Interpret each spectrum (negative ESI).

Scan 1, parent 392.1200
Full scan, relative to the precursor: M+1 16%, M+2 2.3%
* 87.0085 Th / 1000 = C3H3O3-
* 98.0609 Th / 128 = C5H8NO-
* 149.9719 Th / 30
* 149.9883 Th / 38
* 149.9967 Th / 31
* 170.0456 Th / 114 = C7H8NO4-
Interpretation: C15H22NO11-; most likely C15H23NO11 as [M-H]-. No structure assigned. Likely class: Organooxygen compounds. Confidence 0.91. Elutes at 330 s. CE 35.
Possible structures for C15H23NO11 [M-H]- (probability): CC(=O)NC1C(O)CC(O)(C(=O)O)OC1C(O)C(COC(C)=O)OC(C)=O, p=18%; CC(=O)NC1C(O)CC(O)(C(=O)O)OC1C(OC(C)=O)C(O)COC(C)=O, p=12%; CC(=O)NC(C(O)CC(=O)C(=O)O)C(O)C(OC(C)=O)C(O)COC(C)=O, p=3%; none of these, p=67%

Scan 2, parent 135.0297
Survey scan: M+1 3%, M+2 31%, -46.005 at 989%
* 59.0136 Th / 42 = C2H3O2- loss of C2H4O3
* 75.0085 Th / 150 = C2H3O3- loss of C2H4O2
* 89.0242 Th / 1000 = C3H5O3- loss of CH2O2
* 92.0255 Th / 36
* 135.0299 Th / 70 = precursor
Interpretation: Composition C4H7O5-; not identified further. Confidence 1.00. Elutes at 331 s. CE 35.

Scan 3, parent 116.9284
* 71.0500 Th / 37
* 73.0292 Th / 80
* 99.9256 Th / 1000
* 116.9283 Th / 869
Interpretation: Unassigned. Elutes at 332 s. CE 35.

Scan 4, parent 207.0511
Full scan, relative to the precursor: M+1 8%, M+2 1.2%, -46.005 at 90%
* 59.0136 Th / 395 = C2H3O2- loss of C5H8O5
* 64.0406 Th / 32
* 71.0136 Th / 118 = C3H3O2- loss of C4H8O5
* 72.9929 Th / 44 = C2HO3- loss of C5H10O4
* 73.0292 Th / 847 = C3H5O2- loss of C4H6O5
* 73.9458 Th / 91
* 75.0085 Th / 758 = C2H3O3- loss of C5H8O4
* 85.0293 Th / 74 = C4H5O2- loss of C3H6O5
* 87.0087 Th / 34
* 89.0243 Th / 99 = C3H5O3- loss of C4H6O4
* 101.0243 Th / 172 = C4H5O3- loss of C3H6O4
* 101.9407 Th / 183
* 113.0243 Th / 35
* 117.9357 Th / 50
* 118.9929 Th / 159
* 135.0296 Th / 1000 = C4H7O5- loss of C3H4O2
* 145.9306 Th / 56
* 161.0453 Th / 484 = C6H9O5- loss of CH2O2
* 162.9826 Th / 161
Interpretation: Composition C7H11O7-; not identified further. Confidence 0.99. Elutes at 333 s. CE 35.

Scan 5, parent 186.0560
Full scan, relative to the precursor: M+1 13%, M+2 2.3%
* 117.9284 Th / 255
* 129.9263 Th / 69
* 142.0660 Th / 1000 = C10H8N- loss of CO2
* 142.0869 Th / 104
* 157.0903 Th / 70
* 182.0842 Th / 84
Interpretation: C11H8NO2-; most likely C11H9NO2 as [M-H]-. No structure assigned. Confidence 0.97. Elutes at 334 s. CE 35.
Possible structures for C11H9NO2 [M-H]- (probability): Indoleacrylic acid, O=C(O)C=Cc1c[nH]c2ccccc12, p=8%; 3-amino-2-naphthoic acid, Nc1cc2ccccc2cc1C(=O)O, p=4%; none of these, p=88%

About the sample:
Organism: Homo sapiens
Instrument: Thermo Fusion Tribrid Orbitrap
Material: colon biopsy
Treatment: before FMT-AID
Clinical group: ulcerative colitis
Run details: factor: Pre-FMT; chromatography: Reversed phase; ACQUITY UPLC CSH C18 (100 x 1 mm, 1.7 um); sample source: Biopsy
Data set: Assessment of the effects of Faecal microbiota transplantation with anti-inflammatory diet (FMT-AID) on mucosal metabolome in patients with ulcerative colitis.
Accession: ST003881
